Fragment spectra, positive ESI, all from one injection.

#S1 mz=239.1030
strong (>30%): 136.076 [C8H10NO+ (C3H5NO3 lost)] 165.055 [C9H9O3+ (C2H6N2O lost)] 182.082 [C9H12NO3+ (C2H3NO lost)] 193.098 [C10H13N2O2+ (CH2O2 lost)]
medium (5-30%): 70.066 [C4H8N+ (C7H7NO4 lost)] 73.029 84.081 [C5H10N+ (C6H5NO4 lost)] 89.060 110.060 123.044 [C7H7O2+ (C4H8N2O2 lost)] 130.087 [C6H12NO2+ (C5H3NO2 lost)] 133.086 137.080 140.069 147.045 [C9H7O2+ (C2H8N2O2 lost)] 148.113 175.124 183.085 194.082 [C10H12NO3+ (CH3NO lost)] 195.123 211.145 221.129 222.113 223.145 239.103 [C11H15N2O4+ precursor]
weak (<5%): 120.081 [C8H10N+ (C3H5NO4 lost)] 140.035 [C6H6NO3+ (C5H9NO lost)] 222.075
Assignment: Formula C11H14N2O4, ion [M+H]+. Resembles Gly-Tyr (NCC(=O)NC(Cc1ccc(O)cc1)C(=O)O) but not peak for peak; possibly an isomer. Compound class: Carboxylic acids and derivatives. tR 0.5 min.

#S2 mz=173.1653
strong (>30%): 86.097 [C5H12N+ (C4H9NO lost)] 156.138 [C9H18NO+ (NH3 lost)] 173.165 [C9H21N2O+ precursor]
medium (5-30%): 71.049 [C4H7O+ (C5H14N2 lost)] 87.100 100.076 [C5H10NO+ (C4H11N lost)] 103.123 [C5H15N2+ (C4H6O lost)]
weak (<5%): 157.142
Assignment: Likely formula C9H20N2O ([M+H]+, ion C9H21N2O+). Class: Carboximidic acids and derivatives. tR 0.5 min.
Possible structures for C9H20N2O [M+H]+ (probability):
  N-(5-aminopentyl)butanamide, CCCC(=O)NCCCCCN (in silico) 0.11
  N-(5-aminopentyl)-2-methylpropanamide, CC(C)C(=O)NCCCCCN 0.05
  something else 0.84

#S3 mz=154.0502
strong (>30%): 136.040 [C7H6NO2+ (H2O lost)] 154.050 [C7H8NO3+ precursor]
medium (5-30%): 108.045 [C6H6NO+ (CH2O2 lost)] 113.964
weak (<5%): 72.937 80.050 [C5H6N+ (C2H2O3 lost)] 110.060 [C6H8NO+ (CO2 lost)] 126.055 [C6H8NO2+ (CO lost)] 130.982 131.975 137.043
Assignment: Likely formula C7H7NO3 ([M+H]+, ion C7H8NO3+). Class: Benzene and substituted derivatives. tR 0.5 min.
Possible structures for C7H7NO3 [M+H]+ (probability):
  5-Aminosalicylic acid, Nc1ccc(O)c(C(=O)O)c1 0.31
  Iso-maleimycin, O=C1NC(=O)C2=C1CC(O)C2 0.06
  2-Amino-5-hydroxybenzoic acid, Nc1ccc(O)cc1C(=O)O 0.06
  3-Hydroxyanthranilic acid, Nc1c(O)cccc1C(=O)O 0.06
  something else 0.51

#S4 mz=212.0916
strong (>30%): 120.045 [C7H6NO+ (C3H8O3 lost)] 121.048 122.052 166.050 [C8H8NO3+ (C2H6O lost)] 194.082 [C10H12NO3+ (H2O lost)]
medium (5-30%): 88.076 [C4H10NO+ (C6H4O3 lost)] 120.081 [C8H10N+ (C2H4O4 lost)] 122.049 123.052 153.042 [C7H7NO3+•] 167.130 176.071 [C10H10NO2+ (2 H2O lost)] 185.104 194.045 212.092 [C10H14NO4+ precursor]
weak (<5%): 86.097 91.889 126.055 [C6H8NO2+ (C4H6O2 lost)] 148.040 [C8H6NO2+ (C2H8O2 lost)] 167.053 195.086
Assignment: Likely formula C10H13NO4 ([M+H]+, ion C10H14NO4+). Class: Benzene and substituted derivatives. tR 0.6 min.
Possible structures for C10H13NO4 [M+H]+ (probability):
  2,3-dihydroxypropyl 4-aminobenzoate, Nc1ccc(C(=O)OCC(O)CO)cc1 0.39
  2,3-dihydroxypropyl 2-aminobenzoate, Nc1ccccc1C(=O)OCC(O)CO 0.22
  1,3-dihydroxypropan-2-yl 2-aminobenzoate, Nc1ccccc1C(=O)OC(CO)CO 0.04
  something else 0.35

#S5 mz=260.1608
strong (>30%): 84.045 [C4H6NO+ (C7H16N2O3 lost)] 86.097 [C5H12N+ (C6H10N2O4 lost)] 132.102 [C6H14NO2+ (C5H8N2O2 lost)] 143.118 [C7H15N2O+ (C4H7NO3 lost)] 197.129 [C10H17N2O2+ (CH5NO2 lost)] 242.150 [C11H20N3O3+ (H2O lost)] 243.134 [C11H19N2O4+ (NH3 lost)]
medium (5-30%): 83.061 [C4H7N2+ (C7H15NO4 lost)] 84.081 [C5H10N+ (C6H12N2O4 lost)] 101.071 [C4H9N2O+ (C7H13NO3 lost)] 102.055 [C4H8NO2+ (C7H14N2O2 lost)] 129.066 [C5H9N2O2+ (C6H13NO2 lost)] 144.122 171.113 [C8H15N2O2+ (C3H7NO2 lost)] 196.145 [C10H18N3O+ (CH2O2 + H2O lost)] 198.132
weak (<5%): 87.100 244.137
Assignment: Likely formula C11H21N3O4 ([M+H]+, ion C11H22N3O4+). Class: Carboxylic acids and derivatives. tR 0.6 min.
Possible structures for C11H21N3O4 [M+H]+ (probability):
  Gln-Ile, CCC(C)C(NC(=O)C(N)CCC(N)=O)C(=O)O 0.10
  Gln-Leu, CC(C)CC(NC(=O)C(N)CCC(N)=O)C(=O)O 0.06
  something else 0.84

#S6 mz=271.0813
strong (>30%): 127.039 [C6H7O3+ (C6H8O4 lost)]
medium (5-30%): 84.960 116.071 128.043 165.055 [C9H9O3+ (C3H6O4 lost)] 183.066 [C9H11O4+ (C3H4O3 lost)] 192.912 193.050 [C10H9O4+ (C2H6O3 lost)] 207.065 [C11H11O4+ (CH2O2 + H2O lost)] 225.076 [C11H13O5+ (CH2O2 lost)] 227.176 231.074 248.901 253.071 [C12H13O6+ (H2O lost)]
weak (<5%): 70.065 83.049 [C5H7O+ (C7H8O6 lost)] 84.081 101.024 [C4H5O3+ (C8H10O4 lost)] 151.039 [C8H7O3+ (C4H8O4 lost)] 179.071 [C10H11O3+ (C2H4O4 lost)] 220.905 235.061 [C12H11O5+ (2 H2O lost)]
Assignment: The ion is C12H15O7+. tR 0.7 min.

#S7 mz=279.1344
strong (>30%): 116.071 [C5H10NO2+ from *N1CCCC1C(=O)O] 136.076 [C8H10NO+ tyrosine immonium]
medium (5-30%): 70.065 [C4H8N+ pyrrolinium (proline/pyrrolidine immonium)] 72.081 [C4H10N+] 120.045 137.080 149.024 [C8H5O3+ (C6H14N2O lost)] 279.134 [C14H19N2O4+ precursor]
Assignment: Neutral formula C14H18N2O4 ([M+H]+); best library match tyrosyl-proline, SMILES NC(Cc1ccc(O)cc1)C(=O)N1CCCC1C(=O)O. Belongs to Organic acids and derivatives / Carboxylic acids and derivatives. tR 0.7 min.

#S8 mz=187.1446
strong (>30%): 86.097 [C5H12N+ (C4H7NO2 lost)] 128.107 [C7H14NO+ from *CCCCCNC(C)=O] 145.134 [C7H17N2O+ (C2H2O lost)]
medium (5-30%): 55.935 72.081 [C4H10N+ (C5H9NO2 lost)] 81.070 [C6H9+ (C3H10N2O2 lost)] 90.948 105.935 111.044 113.964 117.960 118.968 119.975 123.081 [C8H11O+ (CH8N2O lost)] 123.946 128.951 129.111 135.946 146.962 163.940 181.951 187.145 [C9H19N2O2+ precursor]
weak (<5%): 116.952 136.953 146.137 153.956
Assignment: N-(5-acetamidopentyl)acetamide, CC(=O)NCCCCCNC(C)=O; C9H18N2O2, [M+H]+. No standard was run. Class: Carboxylic acids and derivatives. tR 0.8 min.
Possible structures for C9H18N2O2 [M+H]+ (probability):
  N-(5-acetamidopentyl)acetamide, CC(=O)NCCCCCNC(C)=O 0.94
  something else 0.06

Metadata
Species: Homo sapiens
Mass spectrometer: Q Exactive
Preparation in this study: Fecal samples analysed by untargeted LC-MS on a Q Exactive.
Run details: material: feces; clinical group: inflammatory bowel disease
Data set: IBD Stool Samples Metabolomics
